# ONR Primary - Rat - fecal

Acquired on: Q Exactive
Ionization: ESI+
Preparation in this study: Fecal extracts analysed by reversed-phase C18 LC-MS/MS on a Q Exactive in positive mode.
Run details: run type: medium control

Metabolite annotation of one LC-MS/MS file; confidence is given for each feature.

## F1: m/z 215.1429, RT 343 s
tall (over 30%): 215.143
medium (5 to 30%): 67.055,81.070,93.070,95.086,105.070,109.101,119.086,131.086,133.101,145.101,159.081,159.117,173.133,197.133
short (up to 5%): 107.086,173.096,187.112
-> The ion is C15H19O+.
Peak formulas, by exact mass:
m/z 215.143 precursor
m/z 197.133 C15H17+ (loss of H2O)
m/z 187.112 C13H15O+ (loss of C2H4)
m/z 173.133 C13H17+ (loss of C2H2O)
m/z 173.096 C12H13O+ (loss of C3H6)
m/z 159.117 C12H15+ (loss of C3H4O)
m/z 159.081 C11H11O+ (loss of C4H8)
m/z 145.101 C11H13+ (loss of C4H6O)
m/z 133.101 C10H13+ (loss of C5H6O)
m/z 131.086 C10H11+ (loss of C5H8O)
m/z 119.086 C9H11+ (loss of C6H8O)
m/z 109.101 C8H13+
m/z 107.086 C8H11+
m/z 105.070 C8H9+
m/z 95.086 C7H11+
m/z 93.070 C7H9+
m/z 81.070 C6H9+
m/z 67.055 C5H7+

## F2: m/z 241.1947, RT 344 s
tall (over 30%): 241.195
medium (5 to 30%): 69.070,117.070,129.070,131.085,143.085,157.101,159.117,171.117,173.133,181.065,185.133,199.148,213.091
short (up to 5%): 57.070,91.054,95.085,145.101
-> The ion is C18H25+.
Peak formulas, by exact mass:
m/z 241.195 precursor
m/z 199.148 C15H19+ (loss of C3H6)
m/z 185.133 C14H17+ (loss of C4H8)
m/z 173.133 C13H17+ (loss of C5H8)
m/z 171.117 C13H15+ (loss of C5H10)
m/z 159.117 C12H15+ (loss of C6H10)
m/z 157.101 C12H13+ (loss of C6H12)
m/z 145.101 C11H13+ (loss of C7H12)
m/z 143.085 C11H11+ (loss of C7H14)
m/z 131.085 C10H11+
m/z 129.070 C10H9+
m/z 117.070 C9H9+
m/z 95.085 C7H11+
m/z 91.054 C7H7+
m/z 69.070 C5H9+
m/z 57.070 C4H9+

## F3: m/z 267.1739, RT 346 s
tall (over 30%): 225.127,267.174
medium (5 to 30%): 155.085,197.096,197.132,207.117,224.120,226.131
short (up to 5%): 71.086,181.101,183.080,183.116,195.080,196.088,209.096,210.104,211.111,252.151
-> The ion is C19H23O+.
Peak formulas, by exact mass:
m/z 267.174 precursor
m/z 225.127 C16H17O+ (loss of C3H6)
m/z 224.120 C16H16O+•
m/z 207.117 C16H15+ (loss of C3H8O)
m/z 197.132 C15H17+ (loss of C4H6O)
m/z 197.096 C14H13O+ (loss of C5H10)
m/z 183.080 C13H11O+ (loss of C6H12)
m/z 155.085 C12H11+

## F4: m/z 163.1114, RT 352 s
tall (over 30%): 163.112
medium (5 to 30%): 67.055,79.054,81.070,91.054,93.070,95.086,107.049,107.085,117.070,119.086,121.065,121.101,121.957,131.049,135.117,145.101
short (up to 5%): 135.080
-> The ion is C11H15O+.
Peak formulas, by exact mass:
m/z 163.112 precursor
m/z 145.101 C11H13+ (loss of H2O)
m/z 135.117 C10H15+ (loss of CO)
m/z 135.080 C9H11O+ (loss of C2H4)
m/z 121.101 C9H13+ (loss of C2H2O)
m/z 121.065 C8H9O+ (loss of C3H6)
m/z 119.086 C9H11+ (loss of C2H4O)
m/z 117.070 C9H9+ (loss of C2H6O)
m/z 107.085 C8H11+ (loss of C3H4O)
m/z 107.049 C7H7O+ (loss of C4H8)
m/z 95.086 C7H11+ (loss of C4H4O)
m/z 93.070 C7H9+ (loss of C4H6O)
m/z 91.054 C7H7+ (loss of C4H8O)
m/z 81.070 C6H9+ (loss of C5H6O)
m/z 79.054 C6H7+ (loss of C5H8O)
m/z 67.055 C5H7+ (loss of C6H8O)

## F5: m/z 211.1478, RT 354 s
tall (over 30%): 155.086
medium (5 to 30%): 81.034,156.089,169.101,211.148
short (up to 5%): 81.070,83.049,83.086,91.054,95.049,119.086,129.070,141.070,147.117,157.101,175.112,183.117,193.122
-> The ion is C16H19+.
Peak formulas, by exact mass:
m/z 211.148 precursor
m/z 169.101 C13H13+ (loss of C3H6)
m/z 155.086 C12H11+ (loss of C4H8)
m/z 83.086 C6H11+

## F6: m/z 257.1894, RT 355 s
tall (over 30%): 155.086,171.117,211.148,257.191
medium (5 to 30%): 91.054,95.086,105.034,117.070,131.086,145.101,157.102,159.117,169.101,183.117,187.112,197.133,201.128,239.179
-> The ion is C18H25O+.
Peak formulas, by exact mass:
m/z 257.191 precursor
m/z 239.179 C18H23+ (loss of H2O)
m/z 211.148 C16H19+ (loss of C2H6O)
m/z 201.128 C14H17O+ (loss of C4H8)
m/z 197.133 C15H17+ (loss of C3H8O)
m/z 187.112 C13H15O+ (loss of C5H10)
m/z 183.117 C14H15+ (loss of C4H10O)
m/z 171.117 C13H15+ (loss of C5H10O)
m/z 169.101 C13H13+ (loss of C5H12O)
m/z 159.117 C12H15+ (loss of C6H10O)
m/z 157.102 C12H13+
m/z 155.086 C12H11+
m/z 145.101 C11H13+
m/z 131.086 C10H11+
m/z 117.070 C9H9+
m/z 105.034 C7H5O+
m/z 95.086 C7H11+
m/z 91.054 C7H7+

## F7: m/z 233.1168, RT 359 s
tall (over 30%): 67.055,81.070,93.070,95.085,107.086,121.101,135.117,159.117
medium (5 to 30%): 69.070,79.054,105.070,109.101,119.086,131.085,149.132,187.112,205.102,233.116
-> The ion is C14H17O3+.
Peak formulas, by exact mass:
m/z 233.116 precursor
m/z 187.112 C13H15O+ (loss of CH2O2)
m/z 159.117 C12H15+ (loss of C2H2O3)
m/z 149.132 C11H17+ (loss of C3O3)
m/z 135.117 C10H15+ (loss of C4H2O3)
m/z 131.085 C10H11+
m/z 121.101 C9H13+
m/z 119.086 C9H11+
m/z 109.101 C8H13+
m/z 107.086 C8H11+
m/z 105.070 C8H9+
m/z 95.085 C7H11+
m/z 93.070 C7H9+
m/z 81.070 C6H9+
m/z 79.054 C6H7+
m/z 69.070 C5H9+
m/z 67.055 C5H7+

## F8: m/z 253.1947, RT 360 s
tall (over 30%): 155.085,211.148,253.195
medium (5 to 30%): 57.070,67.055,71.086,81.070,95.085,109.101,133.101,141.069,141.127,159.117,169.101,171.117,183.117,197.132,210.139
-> The ion is C19H25+.
Peak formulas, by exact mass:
m/z 253.195 precursor
m/z 211.148 C16H19+ (loss of C3H6)
m/z 197.132 C15H17+ (loss of C4H8)
m/z 183.117 C14H15+ (loss of C5H10)
m/z 171.117 C13H15+ (loss of C6H10)
m/z 169.101 C13H13+ (loss of C6H12)
m/z 159.117 C12H15+ (loss of C7H10)
m/z 155.085 C12H11+ (loss of C7H14)
m/z 141.069 C11H9+
m/z 133.101 C10H13+
m/z 109.101 C8H13+
m/z 95.085 C7H11+
m/z 81.070 C6H9+
m/z 71.086 C5H11+
m/z 67.055 C5H7+
m/z 57.070 C4H9+

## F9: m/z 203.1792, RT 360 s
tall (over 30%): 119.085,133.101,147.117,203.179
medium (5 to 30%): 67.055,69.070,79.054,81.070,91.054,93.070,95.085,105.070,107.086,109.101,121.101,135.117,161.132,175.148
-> The ion is C15H23+.
Peak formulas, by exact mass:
m/z 203.179 precursor
m/z 175.148 C13H19+ (loss of C2H4)
m/z 161.132 C12H17+ (loss of C3H6)
m/z 147.117 C11H15+ (loss of C4H8)
m/z 135.117 C10H15+ (loss of C5H8)
m/z 133.101 C10H13+ (loss of C5H10)
m/z 121.101 C9H13+ (loss of C6H10)
m/z 119.085 C9H11+ (loss of C6H12)
m/z 109.101 C8H13+ (loss of C7H10)
m/z 107.086 C8H11+ (loss of C7H12)
m/z 105.070 C8H9+ (loss of C7H14)
m/z 95.085 C7H11+
m/z 93.070 C7H9+
m/z 91.054 C7H7+
m/z 81.070 C6H9+
m/z 79.054 C6H7+
m/z 69.070 C5H9+
m/z 67.055 C5H7+

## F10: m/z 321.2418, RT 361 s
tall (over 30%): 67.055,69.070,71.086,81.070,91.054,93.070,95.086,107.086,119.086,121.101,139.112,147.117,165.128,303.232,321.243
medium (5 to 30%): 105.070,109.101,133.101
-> C20H33O3+; most likely C20H32O3 as [M+H]+. No structure assigned.
Peak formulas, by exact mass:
m/z 321.243 precursor
m/z 303.232 C20H31O2+ (loss of H2O)
m/z 165.128 C11H17O+
m/z 147.117 C11H15+
m/z 139.112 C9H15O+
m/z 133.101 C10H13+
m/z 121.101 C9H13+
m/z 119.086 C9H11+
m/z 109.101 C8H13+
m/z 107.086 C8H11+
m/z 105.070 C8H9+
m/z 95.086 C7H11+
m/z 93.070 C7H9+
m/z 91.054 C7H7+
m/z 81.070 C6H9+
m/z 71.086 C5H11+
m/z 69.070 C5H9+
m/z 67.055 C5H7+

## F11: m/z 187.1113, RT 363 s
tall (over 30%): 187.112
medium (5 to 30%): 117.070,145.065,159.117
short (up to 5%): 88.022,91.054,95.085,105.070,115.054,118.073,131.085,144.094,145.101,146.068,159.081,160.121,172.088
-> The ion is C13H15O+.
Peak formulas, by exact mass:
m/z 187.112 precursor
m/z 172.088 C12H12O+•
m/z 159.117 C12H15+ (loss of CO)
m/z 145.101 C11H13+ (loss of C2H2O)
m/z 145.065 C10H9O+ (loss of C3H6)
m/z 131.085 C10H11+ (loss of C3H4O)
m/z 117.070 C9H9+ (loss of C4H6O)

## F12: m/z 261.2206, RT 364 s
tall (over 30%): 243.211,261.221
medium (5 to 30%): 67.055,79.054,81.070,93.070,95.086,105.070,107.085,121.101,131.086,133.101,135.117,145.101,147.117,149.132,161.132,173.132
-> The ion is C18H29O+. Likely class: Fatty Acyls.
Peak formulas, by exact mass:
m/z 261.221 precursor
m/z 243.211 C18H27+ (loss of H2O)
m/z 173.132 C13H17+ (loss of C5H12O)
m/z 161.132 C12H17+
m/z 149.132 C11H17+
m/z 147.117 C11H15+
m/z 145.101 C11H13+
m/z 135.117 C10H15+
m/z 133.101 C10H13+
m/z 131.086 C10H11+
m/z 121.101 C9H13+
m/z 107.085 C8H11+
m/z 105.070 C8H9+
m/z 95.086 C7H11+
m/z 93.070 C7H9+
m/z 81.070 C6H9+
m/z 79.054 C6H7+
m/z 67.055 C5H7+
